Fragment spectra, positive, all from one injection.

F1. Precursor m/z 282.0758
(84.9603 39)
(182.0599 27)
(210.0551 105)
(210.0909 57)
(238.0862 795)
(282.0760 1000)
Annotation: Ion formula C16H12NO4+; adduct and structure open. Confidence 0.98. Retention time: 1.6 min.
Peak formulas, by exact mass: 210.0551 = C13H8NO2+; 210.0909 = C14H12NO+; 238.0862 = C15H12NO2+; 282.0760 = C16H12NO4+ precursor

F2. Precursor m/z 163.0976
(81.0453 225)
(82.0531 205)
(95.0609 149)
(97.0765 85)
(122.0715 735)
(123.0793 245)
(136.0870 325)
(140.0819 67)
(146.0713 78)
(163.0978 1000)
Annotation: Ion formula C8H11N4+; adduct and structure open. Confidence 1.00. Retention time: 1.4 min.
Peak formulas, by exact mass: 81.0453 = C4H5N2+; 95.0609 = C5H7N2+; 97.0765 = C5H9N2+; 122.0715 = C6H8N3+; 123.0793 = C6H9N3+•; 136.0870 = C7H10N3+; 146.0713 = C8H8N3+; 163.0978 = C8H11N4+ precursor

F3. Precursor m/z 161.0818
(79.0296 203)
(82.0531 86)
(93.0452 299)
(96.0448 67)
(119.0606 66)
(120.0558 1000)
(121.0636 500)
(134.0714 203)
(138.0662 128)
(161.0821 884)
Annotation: Ion formula C8H9N4+; adduct and structure open. Confidence 1.00. Retention time: 0.6 min.
Peak formulas, by exact mass: 79.0296 = C4H3N2+; 93.0452 = C5H5N2+; 119.0606 = C7H7N2+; 120.0558 = C6H6N3+; 121.0636 = C6H7N3+•; 134.0714 = C7H8N3+; 161.0821 = C8H9N4+ precursor

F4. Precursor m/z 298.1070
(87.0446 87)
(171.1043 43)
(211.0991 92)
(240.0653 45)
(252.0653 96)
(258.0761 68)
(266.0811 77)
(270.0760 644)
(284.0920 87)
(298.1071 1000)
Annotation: Ion C17H16NO4+, likely [M+H]+ of C17H15NO4; structure open. Confidence 0.73. Retention time: 1.1 min.
Peak formulas, by exact mass: 87.0446 = C4H7O2+; 211.0991 = C14H13NO+•; 240.0653 = C14H10NO3+; 252.0653 = C15H10NO3+; 258.0761 = C14H12NO4+; 266.0811 = C16H12NO3+; 270.0760 = C15H12NO4+; 284.0920 = C16H14NO4+; 298.1071 = C17H16NO4+ precursor

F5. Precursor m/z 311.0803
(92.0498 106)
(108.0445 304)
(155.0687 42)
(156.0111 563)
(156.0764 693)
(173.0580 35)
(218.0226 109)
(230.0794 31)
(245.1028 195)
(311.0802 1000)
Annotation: Putatively Sulfadimethoxine (C12H14N4O4S, [M+H]+): COc1cc(NS(=O)(=O)c2ccc(N)cc2)nc(OC)n1. Retention time: 0.9 min.
Peak formulas, by exact mass: 92.0498 = C6H6N+; 108.0445 = C6H6NO+; 156.0111 = C6H6NO2S+; 156.0764 = C6H10N3O2+; 218.0226 = C6H8N3O4S+; 245.1028 = C12H13N4O2+; 311.0802 = C12H15N4O4S+ precursor

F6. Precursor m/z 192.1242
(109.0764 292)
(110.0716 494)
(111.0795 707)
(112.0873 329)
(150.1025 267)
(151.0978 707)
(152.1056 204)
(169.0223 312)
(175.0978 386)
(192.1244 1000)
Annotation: Ion formula C9H14N5+; adduct and structure open. Confidence 0.98. Retention time: 0.8 min.
Peak formulas, by exact mass: 109.0764 = C6H9N2+; 110.0716 = C5H8N3+; 112.0873 = C5H10N3+; 150.1025 = C8H12N3+; 151.0978 = C7H11N4+; 152.1056 = C7H12N4+•; 175.0978 = C9H11N4+; 192.1244 = C9H14N5+ precursor

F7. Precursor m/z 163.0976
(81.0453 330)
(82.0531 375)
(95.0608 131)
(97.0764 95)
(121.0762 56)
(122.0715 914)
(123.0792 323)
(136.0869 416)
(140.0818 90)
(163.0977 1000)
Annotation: Ion formula C8H11N4+; adduct and structure open. Confidence 1.00. Retention time: 0.6 min.
Peak formulas, by exact mass: 81.0453 = C4H5N2+; 95.0608 = C5H7N2+; 97.0764 = C5H9N2+; 121.0762 = C7H9N2+; 122.0715 = C6H8N3+; 123.0792 = C6H9N3+•; 136.0869 = C7H10N3+; 163.0977 = C8H11N4+ precursor

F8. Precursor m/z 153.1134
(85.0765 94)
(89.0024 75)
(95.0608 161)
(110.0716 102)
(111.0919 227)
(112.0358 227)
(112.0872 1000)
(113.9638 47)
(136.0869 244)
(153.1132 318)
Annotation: Ion formula C7H13N4+; adduct and structure open. Confidence 1.00. Retention time: 0.8 min.
Peak formulas, by exact mass: 85.0765 = C4H9N2+; 95.0608 = C5H7N2+; 110.0716 = C5H8N3+; 111.0919 = C6H11N2+; 112.0872 = C5H10N3+; 136.0869 = C7H10N3+; 153.1132 = C7H13N4+ precursor

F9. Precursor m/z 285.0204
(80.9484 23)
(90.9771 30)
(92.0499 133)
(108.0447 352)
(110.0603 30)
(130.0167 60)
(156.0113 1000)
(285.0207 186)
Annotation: Putatively Sulfachloropyridazine (C10H9ClN4O2S, [M+H]+): Nc1ccc(S(=O)(=O)Nc2ccc(Cl)nn2)cc1. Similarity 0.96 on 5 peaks. Retention time: 1.1 min.
Peak formulas, by exact mass: 92.0499 = C6H6N+; 108.0447 = C6H6NO+; 110.0603 = C6H8NO+; 130.0167 = C4H5ClN3+; 156.0113 = C6H6NO2S+; 285.0207 = C10H10ClN4O2S+ precursor

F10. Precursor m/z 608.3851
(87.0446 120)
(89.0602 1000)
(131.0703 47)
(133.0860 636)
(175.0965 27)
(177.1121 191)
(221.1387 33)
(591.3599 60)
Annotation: C26H54O14, [M+NH4]+: HO-PEG13-OH or an isomer (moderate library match). O(CCO)CCOCCOCCOCCOCCOCCOCCOCCOCCOCCOCCOCCO. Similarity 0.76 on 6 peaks. Retention time: 5.4 min.
Peak formulas, by exact mass: 87.0446 = C4H7O2+; 89.0602 = C4H9O2+; 133.0860 = C6H13O3+; 177.1121 = C8H17O4+; 221.1387 = C10H21O5+

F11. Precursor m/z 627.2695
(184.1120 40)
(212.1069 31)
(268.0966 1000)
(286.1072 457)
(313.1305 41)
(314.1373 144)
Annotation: Ion formula C36H39N2O8+; adduct and structure open. Confidence 0.99. Retention time: 1.2 min.
Candidates for C18H19NO4 [2M+H]+, with the chance of each: Coumarin 314, CCOC(=O)c1cc2cc3c4c(c2oc1=O)CCCN4CCC3 0.30; not listed 0.70
Peak formulas, by exact mass: 184.1120 = C13H14N+; 268.0966 = C16H14NO3+; 286.1072 = C16H16NO4+; 314.1373 = C15H22O7+•

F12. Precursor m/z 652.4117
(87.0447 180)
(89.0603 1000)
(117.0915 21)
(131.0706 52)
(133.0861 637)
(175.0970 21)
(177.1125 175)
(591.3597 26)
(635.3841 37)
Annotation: [M+NH4]+ of C28H58O15. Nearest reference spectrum HO-PEG14-OH, OCCOCCOCCOCCOCCOCCOCCOCCOCCOCCOCCOCCOCCOCCO; the fit is partial, so an isomer is as likely. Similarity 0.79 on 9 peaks. Retention time: 5.5 min.
Peak formulas, by exact mass: 87.0447 = C4H7O2+; 89.0603 = C4H9O2+; 117.0915 = C6H13O2+; 131.0706 = C6H11O3+; 133.0861 = C6H13O3+; 175.0970 = C8H15O4+; 177.1125 = C8H17O4+

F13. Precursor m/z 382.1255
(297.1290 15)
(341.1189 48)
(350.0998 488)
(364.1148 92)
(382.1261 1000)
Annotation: Ion C19H21NNaO6+, likely [M+Na]+ of C19H21NO6; structure open. This ion alone may not settle the call. Confidence 0.93. Retention time: 1.0 min.
Peak formulas, by exact mass: 350.0998 = C18H17NNaO5+; 364.1148 = C19H19NNaO5+; 382.1261 = C19H21NNaO6+ precursor

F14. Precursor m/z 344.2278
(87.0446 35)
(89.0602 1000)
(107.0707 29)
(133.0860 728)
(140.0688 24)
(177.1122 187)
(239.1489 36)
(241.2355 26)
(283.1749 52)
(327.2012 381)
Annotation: C14H30O8, seen as [M+NH4]+; assigned to heptaethylene glycol, OCCOCCOCCOCCOCCOCCOCCO. Confidence 0.96. Retention time: 4.2 min.
Candidates for C14H30O8 [M+NH4]+, with the chance of each: heptaethylene glycol, OCCOCCOCCOCCOCCOCCOCCO 0.96; not listed 0.04
Peak formulas, by exact mass: 89.0602 = C4H9O2+; 133.0860 = C6H13O3+; 177.1122 = C8H17O4+; 283.1749 = C12H27O7+; 327.2012 = C14H31O8+

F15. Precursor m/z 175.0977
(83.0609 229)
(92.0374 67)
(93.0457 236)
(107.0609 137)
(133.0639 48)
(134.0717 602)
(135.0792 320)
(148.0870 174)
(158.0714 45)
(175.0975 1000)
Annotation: Ion formula C9H11N4+; adduct and structure open. Confidence 0.97. Retention time: 0.7 min.
Peak formulas, by exact mass: 83.0609 = C4H7N2+; 92.0374 = C5H4N2+•; 93.0457 = C5H5N2+; 107.0609 = C6H7N2+; 134.0717 = C7H8N3+; 135.0792 = C7H9N3+•; 148.0870 = C8H10N3+; 158.0714 = C9H8N3+; 175.0975 = C9H11N4+ precursor

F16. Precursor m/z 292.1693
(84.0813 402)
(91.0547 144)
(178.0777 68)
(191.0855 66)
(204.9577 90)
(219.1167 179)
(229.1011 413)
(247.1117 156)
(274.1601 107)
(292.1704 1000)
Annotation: Ion C20H22NO+, likely [M+H]+ of C20H21NO; structure open. Confidence 0.91. Retention time: 1.6 min.
Candidates for C20H21NO [M+H]+, with the chance of each: CN(C)CCC=C1c2ccccc2C2OC2c2ccccc21 0.24; CN(C)CCC=C1c2ccccc2CC(=O)c2ccccc21 (in silico) 0.14; not listed 0.62
Peak formulas, by exact mass: 84.0813 = C5H10N+; 91.0547 = C7H7+; 178.0777 = C14H10+•; 191.0855 = C15H11+; 219.1167 = C17H15+; 229.1011 = C18H13+; 247.1117 = C18H15O+; 274.1601 = C20H20N+; 292.1704 = C20H22NO+ precursor

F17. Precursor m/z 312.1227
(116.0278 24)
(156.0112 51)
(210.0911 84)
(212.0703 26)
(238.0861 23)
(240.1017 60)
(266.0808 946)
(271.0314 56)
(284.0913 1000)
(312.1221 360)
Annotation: Ion formula C18H18NO4+; adduct and structure open. Confidence 1.00. Retention time: 1.1 min.
Peak formulas, by exact mass: 210.0911 = C14H12NO+; 240.1017 = C15H14NO2+; 266.0808 = C16H12NO3+; 284.0913 = C16H14NO4+; 312.1221 = C18H18NO4+ precursor

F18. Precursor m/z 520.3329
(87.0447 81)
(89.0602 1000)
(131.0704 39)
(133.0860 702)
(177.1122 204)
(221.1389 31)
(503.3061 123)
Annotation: [M+NH4]+, C22H46O12, OCCOCCOCCOCCOCCOCCOCCOCCOCCOCCOCCO, undecaethylene glycol [level 2] Isomers are not excluded. Retention time: 5.1 min.
Peak formulas, by exact mass: 87.0447 = C4H7O2+; 89.0602 = C4H9O2+; 131.0704 = C6H11O3+; 133.0860 = C6H13O3+; 177.1122 = C8H17O4+; 221.1389 = C10H21O5+; 503.3061 = C22H47O12+

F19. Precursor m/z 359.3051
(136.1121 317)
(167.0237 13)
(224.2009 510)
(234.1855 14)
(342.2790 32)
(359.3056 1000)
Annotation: Ion formula C23H39N2O+; adduct and structure open. Confidence 0.96. Retention time: 0.6 min.
Peak formulas, by exact mass: 136.1121 = C9H14N+; 224.2009 = C14H26NO+; 342.2790 = C23H36NO+; 359.3056 = C23H39N2O+ precursor

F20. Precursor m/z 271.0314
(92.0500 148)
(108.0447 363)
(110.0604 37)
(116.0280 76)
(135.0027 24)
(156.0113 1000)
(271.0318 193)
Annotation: Level 2: sulfamethizole | C9H10N4O2S2 | [M+H]+ | Cc1nnc(NS(=O)(=O)c2ccc(N)cc2)s1. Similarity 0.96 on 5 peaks. Retention time: 1.3 min.
Peak formulas, by exact mass: 92.0500 = C6H6N+; 108.0447 = C6H6NO+; 110.0604 = C6H8NO+; 116.0280 = C3H6N3S+; 156.0113 = C6H6NO2S+; 271.0318 = C9H11N4O2S2+ precursor

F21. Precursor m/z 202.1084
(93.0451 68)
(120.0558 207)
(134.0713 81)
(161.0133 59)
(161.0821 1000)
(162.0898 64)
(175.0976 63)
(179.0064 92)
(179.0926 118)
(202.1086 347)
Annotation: Ion formula C10H12N5+; adduct and structure open. Confidence 0.99. Retention time: 0.6 min.
Peak formulas, by exact mass: 93.0451 = C5H5N2+; 120.0558 = C6H6N3+; 134.0713 = C7H8N3+; 161.0821 = C8H9N4+; 175.0976 = C9H11N4+; 202.1086 = C10H12N5+ precursor

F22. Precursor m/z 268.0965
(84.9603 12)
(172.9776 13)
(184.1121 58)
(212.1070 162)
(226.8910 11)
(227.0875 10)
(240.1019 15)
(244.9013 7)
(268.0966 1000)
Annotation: Ion formula C16H14NO3+; adduct and structure open. Confidence 1.00. Retention time: 1.5 min.
Candidates, with the chance of each: Coumarin 343, O=C(O)c1cc2cc3c4c(c2oc1=O)CCCN4CCC3 as [M+H-H2O]+ 0.30; Cc1cc(=O)oc2c1c(=O)n1c3c(cccc23)CCC1 as [M+H]+ 0.04; not listed 0.66
Peak formulas, by exact mass: 184.1121 = C13H14N+; 212.1070 = C14H14NO+; 240.1019 = C15H14NO2+; 268.0966 = C16H14NO3+ precursor

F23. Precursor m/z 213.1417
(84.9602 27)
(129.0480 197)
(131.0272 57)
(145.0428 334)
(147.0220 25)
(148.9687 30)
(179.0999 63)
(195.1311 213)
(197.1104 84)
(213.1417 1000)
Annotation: Not annotated. Retention time: 7.1 min.

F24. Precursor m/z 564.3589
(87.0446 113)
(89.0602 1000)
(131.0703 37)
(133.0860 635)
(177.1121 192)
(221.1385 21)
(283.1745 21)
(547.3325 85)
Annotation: Neutral formula C24H50O13 ([M+NH4]+); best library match dodecaethylene glycol, SMILES OCCOCCOCCOCCOCCOCCOCCOCCOCCOCCOCCOCCO. Retention time: 5.3 min.
Peak formulas, by exact mass: 87.0446 = C4H7O2+; 89.0602 = C4H9O2+; 131.0703 = C6H11O3+; 133.0860 = C6H13O3+; 177.1121 = C8H17O4+; 221.1385 = C10H21O5+; 547.3325 = C24H51O13+

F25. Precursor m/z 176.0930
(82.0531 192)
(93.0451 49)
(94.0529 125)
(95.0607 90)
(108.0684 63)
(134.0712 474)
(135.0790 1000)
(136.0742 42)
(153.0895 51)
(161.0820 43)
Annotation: Ion formula C8H10N5+; adduct and structure open. Confidence 0.99. Retention time: 0.9 min.
Peak formulas, by exact mass: 93.0451 = C5H5N2+; 94.0529 = C5H6N2+•; 95.0607 = C5H7N2+; 134.0712 = C7H8N3+; 135.0790 = C7H9N3+•

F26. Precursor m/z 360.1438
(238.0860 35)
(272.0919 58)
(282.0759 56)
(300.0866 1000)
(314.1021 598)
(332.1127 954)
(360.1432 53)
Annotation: Ion C19H22NO6+, likely [M+H]+ of C19H21NO6; structure open. Confidence 1.00. Retention time: 1.1 min.
Peak formulas, by exact mass: 272.0919 = C15H14NO4+; 282.0759 = C16H12NO4+; 300.0866 = C16H14NO5+; 314.1021 = C17H16NO5+; 332.1127 = C17H18NO6+; 360.1432 = C19H22NO6+ precursor

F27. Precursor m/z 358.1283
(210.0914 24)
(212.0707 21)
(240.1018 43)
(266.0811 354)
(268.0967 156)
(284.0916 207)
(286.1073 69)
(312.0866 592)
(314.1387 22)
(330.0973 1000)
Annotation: Ion C19H20NO6+, likely [M+H]+ of C19H19NO6; structure open. Confidence 0.86. Retention time: 1.3 min.
Candidates for C19H19NO6 [M+H]+, with the chance of each: CCOC(=O)c1cn2c(cc1=O)-c1cc3c(cc1CC2)OCC(O)CO3 0.10; not listed 0.90
Peak formulas, by exact mass: 240.1018 = C15H14NO2+; 266.0811 = C16H12NO3+; 268.0967 = C16H14NO3+; 284.0916 = C16H14NO4+; 286.1073 = C16H16NO4+; 312.0866 = C17H14NO5+; 330.0973 = C17H16NO6+

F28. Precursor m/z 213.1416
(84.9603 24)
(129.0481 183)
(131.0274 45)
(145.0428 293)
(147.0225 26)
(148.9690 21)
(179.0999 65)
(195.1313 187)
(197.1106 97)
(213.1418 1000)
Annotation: Unassigned. Retention time: 7.2 min.

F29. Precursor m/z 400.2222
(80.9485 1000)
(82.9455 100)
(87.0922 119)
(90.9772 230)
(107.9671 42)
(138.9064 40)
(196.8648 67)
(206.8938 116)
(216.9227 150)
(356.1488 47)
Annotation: Unassigned. Retention time: 1.4 min.

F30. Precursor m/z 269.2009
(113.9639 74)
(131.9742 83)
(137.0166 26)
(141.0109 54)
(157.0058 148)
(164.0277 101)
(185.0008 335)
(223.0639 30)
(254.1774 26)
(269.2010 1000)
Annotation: No annotation. Retention time: 0.9 min.

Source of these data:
MS platform: Q Exactive
Preparation in this study: PPL solid-phase extracts of seawater, native spray infusion with iron addition, Q Exactive mass spectrometer.
This injection: run type: pooled QC; method: native spray with iron addition, Q Exactive
Data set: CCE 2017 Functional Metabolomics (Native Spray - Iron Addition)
Keywords: DOM, Ocean, Siderophores
Repository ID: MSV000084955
